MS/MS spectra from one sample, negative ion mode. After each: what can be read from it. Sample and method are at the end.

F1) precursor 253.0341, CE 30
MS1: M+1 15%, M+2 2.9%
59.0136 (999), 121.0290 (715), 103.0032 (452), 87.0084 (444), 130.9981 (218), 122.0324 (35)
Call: Composition C11H9O7-; not identified further. (p = 1.00). Eluted at 5.2 min.
Assigned peaks: m/z 130.9981 C4H3O5- | m/z 121.0290 C7H5O2- | m/z 103.0032 C3H3O4- | m/z 87.0084 C3H3O3- | m/z 59.0136 C2H3O2-

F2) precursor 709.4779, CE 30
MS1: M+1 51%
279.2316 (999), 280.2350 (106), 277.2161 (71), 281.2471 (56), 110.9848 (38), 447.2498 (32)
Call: *OCC(COP(=O)(O)OC)O* with * = 2 chains, 36:4 in total, C40H71O8P, [M-H]- (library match). Eluted at 5.2 min.
Assigned peaks: m/z 447.2498 C22H40O7P- | m/z 281.2471 C18H33O2- | m/z 279.2316 C18H31O2- | m/z 277.2161 C18H29O2- | m/z 110.9848 CH4O4P-

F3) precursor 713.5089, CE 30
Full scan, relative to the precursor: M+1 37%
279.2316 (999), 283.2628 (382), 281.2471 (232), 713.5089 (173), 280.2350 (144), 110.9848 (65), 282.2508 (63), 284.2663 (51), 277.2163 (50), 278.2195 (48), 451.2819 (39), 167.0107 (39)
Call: *OCC(COP(=O)(O)OC)O* with * = 2 chains, 36:2 in total, C40H75O8P, [M-H]- (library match). Sum composition; the individual chains are not resolved. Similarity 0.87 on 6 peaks. Eluted at 5.2 min.
Assigned peaks: m/z 713.5089 C40H74O8P- precursor | m/z 283.2628 C18H35O2- | m/z 281.2471 C18H33O2- | m/z 279.2316 C18H31O2- | m/z 167.0107 C4H8O5P- | m/z 110.9848 CH4O4P-

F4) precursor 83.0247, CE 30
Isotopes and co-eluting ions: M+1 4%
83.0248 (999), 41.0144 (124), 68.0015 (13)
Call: Likely formula C3H4N2O ([M-H]-, ion C3H3N2O-). (p = 0.99). Eluted at 5.2 min.
Assigned peaks: m/z 83.0248 C3H3N2O- precursor | m/z 68.0015 C2N2O-•
Ranked candidates for C3H4N2O [M-H]-: N-cyanoacetamide, CC(=O)NC#N: 0.39 | something else: 0.61

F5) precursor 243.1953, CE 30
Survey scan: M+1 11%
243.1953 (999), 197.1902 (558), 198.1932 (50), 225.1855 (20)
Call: Composition C14H27O3-; not identified further. Class: Fatty Acyls. (p = 1.00). Eluted at 5.2 min.
Assigned peaks: m/z 243.1953 C14H27O3- precursor | m/z 197.1902 C13H25O- (CH2O2 lost)

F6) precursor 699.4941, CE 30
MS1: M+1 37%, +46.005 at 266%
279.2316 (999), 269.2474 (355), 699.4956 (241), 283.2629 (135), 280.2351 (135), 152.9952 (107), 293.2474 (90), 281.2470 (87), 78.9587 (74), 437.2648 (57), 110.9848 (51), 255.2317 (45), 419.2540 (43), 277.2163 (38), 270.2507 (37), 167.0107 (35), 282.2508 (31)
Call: phosphatidic acid; PA 36:2; C39H73O8P; [M-H]-. Sum composition; the individual chains are not resolved. Eluted at 5.2 min.
Assigned peaks: m/z 699.4956 C39H72O8P- precursor | m/z 437.2648 C21H42O7P- | m/z 419.2540 C21H40O6P- | m/z 293.2474 C19H33O2- | m/z 283.2629 C18H35O2- | m/z 281.2470 C18H33O2- | m/z 279.2316 C18H31O2- | m/z 269.2474 C17H33O2- | m/z 255.2317 C16H31O2- | m/z 152.9952 C3H6O5P- | m/z 110.9848 CH4O4P- | m/z 78.9587 O3P-

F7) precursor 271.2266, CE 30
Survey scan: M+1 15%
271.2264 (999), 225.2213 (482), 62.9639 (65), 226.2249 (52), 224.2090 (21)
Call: Composition C16H31O3-; not identified further. Class: Fatty Acyls. (p = 1.00). Eluted at 5.2 min.
Assigned peaks: m/z 271.2264 C16H31O3- precursor | m/z 225.2213 C15H29O- (CH2O2 lost)

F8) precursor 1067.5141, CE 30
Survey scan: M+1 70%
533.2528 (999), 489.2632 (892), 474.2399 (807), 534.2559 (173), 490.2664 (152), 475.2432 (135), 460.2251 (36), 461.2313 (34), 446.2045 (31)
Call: Unassigned. Eluted at 5.2 min.

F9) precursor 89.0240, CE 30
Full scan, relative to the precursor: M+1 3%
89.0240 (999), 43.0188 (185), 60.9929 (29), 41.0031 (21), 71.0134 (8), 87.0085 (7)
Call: Composition C3H5O3-; not identified further. May be an in-source fragment. (p = 1.00). Eluted at 5.2 min.
Assigned peaks: m/z 89.0240 C3H5O3- precursor | m/z 71.0134 C3H3O2- (H2O lost) | m/z 60.9929 CHO3- (C2H4 lost) | m/z 43.0188 C2H3O- (CH2O2 lost) | m/z 41.0031 C2HO- (CH4O2 lost)

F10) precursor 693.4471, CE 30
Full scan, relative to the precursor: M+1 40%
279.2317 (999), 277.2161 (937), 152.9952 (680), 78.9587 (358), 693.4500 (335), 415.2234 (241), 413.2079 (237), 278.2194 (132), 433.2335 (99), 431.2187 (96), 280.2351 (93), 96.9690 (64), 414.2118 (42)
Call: Composition C37H67NaO8P-; not identified further. Class: Glycerophospholipids. This ion alone may not settle the call. (p = 0.90). Eluted at 5.2 min.
Assigned peaks: m/z 693.4500 C37H67NaO8P- precursor | m/z 433.2335 C21H38O7P- | m/z 431.2187 C21H36O7P- | m/z 415.2234 C21H36O6P- | m/z 413.2079 C21H34O6P- | m/z 279.2317 C18H31O2- | m/z 277.2161 C18H29O2- | m/z 96.9690 H2O4P- | m/z 78.9587 O3P-

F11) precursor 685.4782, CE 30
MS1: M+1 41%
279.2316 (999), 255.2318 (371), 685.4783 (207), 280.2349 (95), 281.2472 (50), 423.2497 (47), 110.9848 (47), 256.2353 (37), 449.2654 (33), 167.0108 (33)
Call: Likely formula C38H71O8P ([M-H]-, ion C38H70O8P-). (p = 1.00). Eluted at 5.2 min.
Assigned peaks: m/z 685.4783 C38H70O8P- precursor | m/z 423.2497 C20H40O7P- | m/z 281.2472 C18H33O2- | m/z 279.2316 C18H31O2- | m/z 255.2318 C16H31O2- | m/z 110.9848 CH4O4P-
Ranked candidates for C38H71O8P [M-H]-: CCCCCC=CCC=CCCCCCCCC(=O)OCC(COP(=O)(O)OC)OC(=O)CCCCCCCCCCCCCCC (in silico): 0.13 | CCCCCCC=CCCCCCCCC(=O)OCC(COP(=O)(O)OC)OC(=O)CCCCCCCC=CCCCCCCCC: 0.11 | CCCCCCCC=CCCCCCCCC(=O)OCC(COP(=O)(O)OC)OC(=O)CCCCCCCC=CCCCCCCC: 0.04 | something else: 0.72

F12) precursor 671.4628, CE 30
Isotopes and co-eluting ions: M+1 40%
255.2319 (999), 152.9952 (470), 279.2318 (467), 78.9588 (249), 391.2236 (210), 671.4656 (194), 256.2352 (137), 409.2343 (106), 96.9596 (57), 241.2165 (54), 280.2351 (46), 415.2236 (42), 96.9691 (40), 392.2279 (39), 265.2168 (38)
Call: Lipid: PA 16:0_18:2 (C37H69O8P, [M-H]-). Eluted at 5.2 min.
Assigned peaks: m/z 671.4656 C37H68O8P- precursor | m/z 415.2236 C21H36O6P- | m/z 409.2343 C19H38O7P- | m/z 391.2236 C19H36O6P- | m/z 279.2318 C18H31O2- | m/z 255.2319 C16H31O2- | m/z 241.2165 C15H29O2- | m/z 152.9952 C3H6O5P- | m/z 96.9691 H2O4P- | m/z 78.9588 O3P-

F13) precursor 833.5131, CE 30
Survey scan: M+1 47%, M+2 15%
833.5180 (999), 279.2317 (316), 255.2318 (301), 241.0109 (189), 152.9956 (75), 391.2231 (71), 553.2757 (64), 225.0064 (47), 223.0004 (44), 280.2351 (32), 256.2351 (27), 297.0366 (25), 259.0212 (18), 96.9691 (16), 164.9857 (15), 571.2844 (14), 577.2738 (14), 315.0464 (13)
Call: Fragments are those of a phosphatidylinositol. Mass fits PI 16:0_18:2, C43H79O13P, as [M-H]-. Double-bond positions are not determined. Eluted at 5.3 min.
Assigned peaks: m/z 833.5180 C43H78O13P- precursor | m/z 553.2757 C25H46O11P- | m/z 391.2231 C19H36O6P- | m/z 315.0464 C9H16O10P- | m/z 297.0366 C9H14O9P- | m/z 279.2317 C18H31O2- | m/z 259.0212 C6H12O9P- | m/z 255.2318 C16H31O2- | m/z 241.0109 C6H10O8P- | m/z 223.0004 C6H8O7P- | m/z 152.9956 C3H6O5P- | m/z 96.9691 H2O4P-

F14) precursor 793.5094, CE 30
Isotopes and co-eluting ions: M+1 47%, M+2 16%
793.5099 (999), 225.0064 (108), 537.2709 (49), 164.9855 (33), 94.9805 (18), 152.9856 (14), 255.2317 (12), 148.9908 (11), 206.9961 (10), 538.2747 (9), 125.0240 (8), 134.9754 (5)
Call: Level 3: SQDG 32:0 | C41H78O12S | [M-H]-. Sum composition; the individual chains are not resolved. Eluted at 5.3 min.
Assigned peaks: m/z 793.5099 C41H77O12S- precursor | m/z 537.2709 C25H45O10S- | m/z 255.2317 C16H31O2- | m/z 225.0064 C6H9O7S- | m/z 206.9961 C6H7O6S- | m/z 164.9855 C4H5O5S- | m/z 152.9856 C3H5O5S- | m/z 148.9908 C4H5O4S- | m/z 134.9754 C3H3O4S- | m/z 125.0240 C6H5O3- | m/z 94.9805 CH3O3S-

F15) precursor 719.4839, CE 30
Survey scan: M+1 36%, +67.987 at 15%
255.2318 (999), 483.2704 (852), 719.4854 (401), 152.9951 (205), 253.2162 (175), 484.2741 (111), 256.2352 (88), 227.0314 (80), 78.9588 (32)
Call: phosphatidylglycerol (or its isomer BMP); PG 16:0_16:1; C38H73O10P; [M-H]-. Chain lengths come from the fragments; sn-positions and double-bond positions are open. Eluted at 5.3 min.
Assigned peaks: m/z 719.4854 C38H72O10P- precursor | m/z 483.2704 C22H44O9P- | m/z 255.2318 C16H31O2- | m/z 253.2162 C16H29O2- | m/z 227.0314 C6H12O7P- | m/z 152.9951 C3H6O5P-

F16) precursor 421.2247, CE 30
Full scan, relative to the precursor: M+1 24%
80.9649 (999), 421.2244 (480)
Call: Likely formula C20H38O7S ([M-H]-, ion C20H37O7S-). Class: Fatty Acyls. (p = 0.99). Eluted at 5.3 min.
Assigned peaks: m/z 421.2244 C20H37O7S- precursor | m/z 80.9649 HO3S-
Ranked candidates for C20H38O7S [M-H]-: Docusate, CCCCC(CC)COC(=O)CC(C(=O)OCC(CC)CCCC)S(=O)(=O)O: 0.30 | 1,4-dioctoxy-1,4-dioxobutane-2-sulfonic acid, CCCCCCCCOC(=O)CC(C(=O)OCCCCCCCC)S(=O)(=O)O: 0.12 | CC(COC(=O)CC(C(=O)OCC(C)CC(C)(C)C)S(=O)(=O)O)CC(C)(C)C: 0.08 | 3,4-bis(2-ethylhexoxy)-1,4-dioxobutane-1-sulfonic acid, CCCCC(CC)COC(=O)C(CC(=O)S(=O)(=O)O)OCC(CC)CCCC: 0.07 | 1,4-bis(6-methylheptoxy)-1,4-dioxobutane-2-sulfonic acid, CC(C)CCCCCOC(=O)CC(C(=O)OCCCCCC(C)C)S(=O)(=O)O: 0.04 | something else: 0.39

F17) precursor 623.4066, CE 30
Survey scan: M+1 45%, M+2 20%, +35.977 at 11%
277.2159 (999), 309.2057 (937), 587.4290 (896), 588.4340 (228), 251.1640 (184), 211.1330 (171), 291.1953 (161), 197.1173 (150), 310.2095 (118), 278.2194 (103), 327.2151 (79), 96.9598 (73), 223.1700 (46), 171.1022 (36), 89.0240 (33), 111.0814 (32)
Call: No confident match or formula. Eluted at 5.3 min.

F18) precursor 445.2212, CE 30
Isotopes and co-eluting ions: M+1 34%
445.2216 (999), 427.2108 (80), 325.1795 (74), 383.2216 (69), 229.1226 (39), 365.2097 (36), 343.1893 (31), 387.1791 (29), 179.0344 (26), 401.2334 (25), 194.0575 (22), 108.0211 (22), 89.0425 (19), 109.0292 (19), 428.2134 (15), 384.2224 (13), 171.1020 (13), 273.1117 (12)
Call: Likely formula C25H34O7 ([M-H]-, ion C25H33O7-). (p = 0.96). Eluted at 5.3 min.
Assigned peaks: m/z 445.2216 C25H33O7- precursor | m/z 427.2108 C25H31O6- (H2O lost) | m/z 387.1791 C22H27O6- (C3H6O lost) | m/z 383.2216 C24H31O4- (CH2O3 lost) | m/z 365.2097 C24H29O3- (CH4O4 lost) | m/z 343.1893 C21H27O4- | m/z 325.1795 C21H25O3- | m/z 273.1117 C16H17O4- | m/z 229.1226 C15H17O2- | m/z 194.0575 C10H10O4-• | m/z 179.0344 C9H7O4- | m/z 171.1020 C9H15O3- | m/z 109.0292 C6H5O2- | m/z 108.0211 C6H4O2-•

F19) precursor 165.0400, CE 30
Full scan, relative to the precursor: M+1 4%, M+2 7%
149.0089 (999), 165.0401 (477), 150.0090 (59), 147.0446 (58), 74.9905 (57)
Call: No confident match or formula. Eluted at 5.3 min.

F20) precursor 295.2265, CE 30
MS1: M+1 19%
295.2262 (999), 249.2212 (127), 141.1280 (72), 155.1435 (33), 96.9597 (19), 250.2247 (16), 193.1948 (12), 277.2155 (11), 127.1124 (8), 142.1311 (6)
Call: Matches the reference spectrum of FA 18:2;O: C18H32O3, ion [M-H]-. Only the carbons, unsaturation and extra oxygens of the chain are known. Class: fatty acid. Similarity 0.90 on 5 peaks. Eluted at 5.3 min.
Assigned peaks: m/z 295.2262 C18H31O3- precursor | m/z 277.2155 C18H29O2- (H2O lost) | m/z 249.2212 C17H29O- (CH2O2 lost) | m/z 155.1435 C10H19O- | m/z 141.1280 C9H17O- | m/z 127.1124 C8H15O-

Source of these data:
Source: Medicago sativa (alfalfa silage)
Instrument: Thermo Orbitrap Exploris 120
Study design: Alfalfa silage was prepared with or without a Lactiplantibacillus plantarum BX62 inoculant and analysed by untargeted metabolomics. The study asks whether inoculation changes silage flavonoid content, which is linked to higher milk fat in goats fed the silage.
This injection: treatment: no inoculation (water spray control); method: negative mode; material: alfalfa silage; sample source: CK Silage; chromatography: Reversed phase; Phenomenex Kinetex HILIC (50 x 2.1 mm, 2.6 μm)
Title: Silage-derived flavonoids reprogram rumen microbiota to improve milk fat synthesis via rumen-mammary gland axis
